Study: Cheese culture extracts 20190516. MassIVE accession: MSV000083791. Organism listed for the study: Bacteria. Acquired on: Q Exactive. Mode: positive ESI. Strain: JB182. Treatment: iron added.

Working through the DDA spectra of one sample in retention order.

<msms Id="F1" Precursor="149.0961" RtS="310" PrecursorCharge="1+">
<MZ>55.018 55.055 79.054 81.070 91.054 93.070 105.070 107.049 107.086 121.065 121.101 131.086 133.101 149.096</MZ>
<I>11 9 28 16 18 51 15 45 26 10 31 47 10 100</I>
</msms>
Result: The ion is C10H13O+. May be an in-source fragment.
Peaks: 149.096 = precursor; 131.086 = C10H11+ loss of H2O; 121.101 = C9H13+ loss of CO; 121.065 = C8H9O+ loss of C2H4; 107.086 = C8H11+ loss of C2H2O; 107.049 = C7H7O+ loss of C3H6; 105.070 = C8H9+ loss of C2H4O; 93.070 = C7H9+ loss of C3H4O; 91.054 = C7H7+ loss of C3H6O; 81.070 = C6H9+ loss of C4H4O; 79.054 = C6H7+ loss of C4H6O; 55.055 = C4H7+ loss of C6H6O; 55.018 = C3H3O+ loss of C7H10

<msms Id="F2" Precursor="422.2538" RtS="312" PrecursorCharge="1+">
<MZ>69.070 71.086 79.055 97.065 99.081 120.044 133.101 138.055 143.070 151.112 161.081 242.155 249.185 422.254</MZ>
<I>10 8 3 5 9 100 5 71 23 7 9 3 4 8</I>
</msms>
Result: Ion C23H36NO6+, likely [M+H]+ of C23H35NO6; structure open. Class: Benzene and substituted derivatives.
Peaks: 422.254 = precursor; 249.185 = C16H25O2+; 161.081 = C7H13O4+; 151.112 = C10H15O+; 143.070 = C7H11O3+; 138.055 = C7H8NO2+; 133.101 = C10H13+; 120.044 = C7H6NO+; 99.081 = C6H11O+; 97.065 = C6H9O+; 71.086 = C5H11+; 69.070 = C5H9+

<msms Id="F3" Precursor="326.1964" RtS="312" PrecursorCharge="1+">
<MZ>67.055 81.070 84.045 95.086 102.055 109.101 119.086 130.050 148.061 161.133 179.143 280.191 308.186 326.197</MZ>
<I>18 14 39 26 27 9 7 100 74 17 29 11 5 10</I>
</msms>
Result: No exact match. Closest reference: FA 12:2 amide of aminoadipate ([M+H]+ 340.2118), shifted by -14.0157 (-CH2). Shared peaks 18, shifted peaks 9. Ion C17H28NO5+, neutral C17H27NO5. Likely change: one CH2 fewer (demethylated form or lower homolog).
Peaks: 326.197 = precursor; 308.186 = C17H26NO4+ loss of H2O; 280.191 = C16H26NO3+ loss of CH2O2; 179.143 = C12H19O+; 161.133 = C12H17+; 148.061 = C5H10NO4+; 130.050 = C5H8NO3+; 119.086 = C9H11+; 109.101 = C8H13+; 102.055 = C4H8NO2+; 95.086 = C7H11+; 84.045 = C4H6NO+; 81.070 = C6H9+; 67.055 = C5H7+

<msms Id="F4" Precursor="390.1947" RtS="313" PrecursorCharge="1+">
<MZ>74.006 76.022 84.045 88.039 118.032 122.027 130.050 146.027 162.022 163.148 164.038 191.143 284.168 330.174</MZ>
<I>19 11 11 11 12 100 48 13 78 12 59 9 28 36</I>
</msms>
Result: Ion C18H32NO6S+, likely [M+H]+ of C18H31NO6S; structure open. Class: Carboxylic acids and derivatives.
Peaks: 330.174 = C16H28NO4S+ loss of C2H4O2; 284.168 = C15H26NO2S+; 191.143 = C13H19O+; 164.038 = C5H10NO3S+; 163.148 = C12H19+; 162.022 = C5H8NO3S+; 146.027 = C5H8NO2S+; 130.050 = C5H8NO3+; 122.027 = C3H8NO2S+; 118.032 = C4H8NOS+; 88.039 = C3H6NO2+; 84.045 = C4H6NO+; 76.022 = C2H6NS+; 74.006 = C2H4NS+

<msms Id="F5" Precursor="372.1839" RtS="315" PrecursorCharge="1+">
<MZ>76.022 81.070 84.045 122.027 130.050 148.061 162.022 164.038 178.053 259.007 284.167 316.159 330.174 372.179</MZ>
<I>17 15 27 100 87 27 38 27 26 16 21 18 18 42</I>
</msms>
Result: The ion is C18H30NO5S+. Another ion of the same compound would help confirm this.
Peaks: 330.174 = C16H28NO4S+ loss of C2H2O; 316.159 = C15H26NO4S+ loss of C3H4O; 284.167 = C15H26NO2S+ loss of C3H4O3; 178.053 = C6H12NO3S+; 164.038 = C5H10NO3S+; 162.022 = C5H8NO3S+; 148.061 = C5H10NO4+; 130.050 = C5H8NO3+; 122.027 = C3H8NO2S+; 84.045 = C4H6NO+; 81.070 = C6H9+; 76.022 = C2H6NS+

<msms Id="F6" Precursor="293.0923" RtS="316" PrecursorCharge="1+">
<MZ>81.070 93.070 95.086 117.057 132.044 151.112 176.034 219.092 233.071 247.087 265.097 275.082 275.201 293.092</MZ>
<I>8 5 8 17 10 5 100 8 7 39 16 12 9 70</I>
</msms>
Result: Ion C17H13N2O3+, likely [M+H]+ of C17H12N2O3; structure open.
Peaks: 293.092 = precursor; 275.082 = C17H11N2O2+ loss of H2O; 265.097 = C16H13N2O2+ loss of CO; 247.087 = C16H11N2O+ loss of CH2O2; 233.071 = C15H9N2O+ loss of C2H4O2; 219.092 = C15H11N2+ loss of C2H2O3; 176.034 = C9H6NO3+; 132.044 = C8H6NO+; 117.057 = C8H7N+•

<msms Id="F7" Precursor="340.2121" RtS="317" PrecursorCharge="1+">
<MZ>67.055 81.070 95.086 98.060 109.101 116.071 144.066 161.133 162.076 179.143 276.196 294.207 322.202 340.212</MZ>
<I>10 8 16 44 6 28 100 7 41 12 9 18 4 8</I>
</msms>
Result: Ion C18H30NO5+, likely [M+H]+ of C18H29NO5; structure open.
Peaks: 340.212 = precursor; 322.202 = C18H28NO4+ loss of H2O; 294.207 = C17H28NO3+ loss of CH2O2; 276.196 = C17H26NO2+ loss of CH2O2 + H2O; 179.143 = C12H19O+; 162.076 = C6H12NO4+; 161.133 = C12H17+; 144.066 = C6H10NO3+; 116.071 = C5H10NO2+; 109.101 = C8H13+; 98.060 = C5H8NO+; 95.086 = C7H11+; 81.070 = C6H9+; 67.055 = C5H7+

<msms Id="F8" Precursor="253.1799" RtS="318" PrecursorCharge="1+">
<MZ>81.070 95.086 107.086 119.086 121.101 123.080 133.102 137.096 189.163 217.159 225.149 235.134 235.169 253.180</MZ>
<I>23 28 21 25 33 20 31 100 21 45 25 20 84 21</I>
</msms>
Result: Ion C15H25O3+, likely [M+H]+ of C15H24O3; structure open.
Structure candidates for C15H24O3 [M+H]+, most likely first: 3-Methyl-5-propyl-2-furanheptanoic acid, CCCc1cc(C)c(CCCCCCC(=O)O)o1 0.16; not listed 0.84
Peaks: 253.180 = precursor; 235.169 = C15H23O2+ loss of H2O; 225.149 = C13H21O3+ loss of C2H4; 217.159 = C15H21O+ loss of 2 H2O; 189.163 = C14H21+ loss of CH2O2 + H2O; 137.096 = C9H13O+; 133.102 = C10H13+; 123.080 = C8H11O+; 121.101 = C9H13+; 119.086 = C9H11+; 107.086 = C8H11+; 95.086 = C7H11+; 81.070 = C6H9+

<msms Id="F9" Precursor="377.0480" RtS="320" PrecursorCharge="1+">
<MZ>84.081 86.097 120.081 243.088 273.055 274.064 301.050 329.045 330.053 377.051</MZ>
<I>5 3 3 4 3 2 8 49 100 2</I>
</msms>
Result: Not annotated.

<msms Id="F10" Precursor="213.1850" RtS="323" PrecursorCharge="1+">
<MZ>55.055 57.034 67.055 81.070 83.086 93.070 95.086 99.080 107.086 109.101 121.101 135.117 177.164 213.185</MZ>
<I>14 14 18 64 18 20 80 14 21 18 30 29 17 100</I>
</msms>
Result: The ion is C13H25O2+.
Peaks: 213.185 = precursor; 177.164 = C13H21+ loss of 2 H2O; 135.117 = C10H15+ loss of C3H10O2; 109.101 = C8H13+; 107.086 = C8H11+; 99.080 = C6H11O+; 95.086 = C7H11+; 93.070 = C7H9+; 83.086 = C6H11+; 81.070 = C6H9+; 67.055 = C5H7+; 57.034 = C3H5O+; 55.055 = C4H7+

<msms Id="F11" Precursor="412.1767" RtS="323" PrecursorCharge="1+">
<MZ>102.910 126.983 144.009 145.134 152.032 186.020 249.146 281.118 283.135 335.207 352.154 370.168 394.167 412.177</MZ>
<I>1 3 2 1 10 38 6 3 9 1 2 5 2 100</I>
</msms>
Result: Ion C18H31NNaO6S+, likely [M+Na]+ of C18H31NO6S; structure open. Class: Carboxylic acids and derivatives.
Peaks: 412.177 = precursor; 394.167 = C18H29NNaO5S+ loss of H2O; 370.168 = C18H28NO5S+ loss of H3NaO; 283.135 = C13H24NaO3S+; 281.118 = C13H22NaO3S+; 249.146 = C13H22NaO3+; 152.032 = C5H7NNaO3+; 144.009 = C3H7NNaO2S+; 126.983 = C3H4NaO2S+

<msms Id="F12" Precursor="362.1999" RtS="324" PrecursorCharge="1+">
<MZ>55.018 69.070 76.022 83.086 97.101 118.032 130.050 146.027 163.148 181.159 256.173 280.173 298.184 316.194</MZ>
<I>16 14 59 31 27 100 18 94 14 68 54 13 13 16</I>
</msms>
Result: Ion C17H32NO5S+, likely [M+H]+ of C17H31NO5S; structure open. Class: Carboxylic acids and derivatives.
Structure candidates for C17H31NO5S [M+H]+, most likely first: CCCCCCCCCC(CC(=O)O)SCC(NC(C)=O)C(=O)O (in silico) 0.11; CCCCCCCCCC(O)CC(=O)SCC(NC(C)=O)C(=O)O (in silico) 0.07; not listed 0.82
Peaks: 316.194 = C16H30NO3S+ loss of CH2O2; 298.184 = C16H28NO2S+ loss of CH2O2 + H2O; 280.173 = C16H26NOS+ loss of CH6O4; 256.173 = C14H26NOS+; 181.159 = C12H21O+; 163.148 = C12H19+; 146.027 = C5H8NO2S+; 130.050 = C5H8NO3+; 118.032 = C4H8NOS+; 97.101 = C7H13+; 83.086 = C6H11+; 76.022 = C2H6NS+; 69.070 = C5H9+; 55.018 = C3H3O+
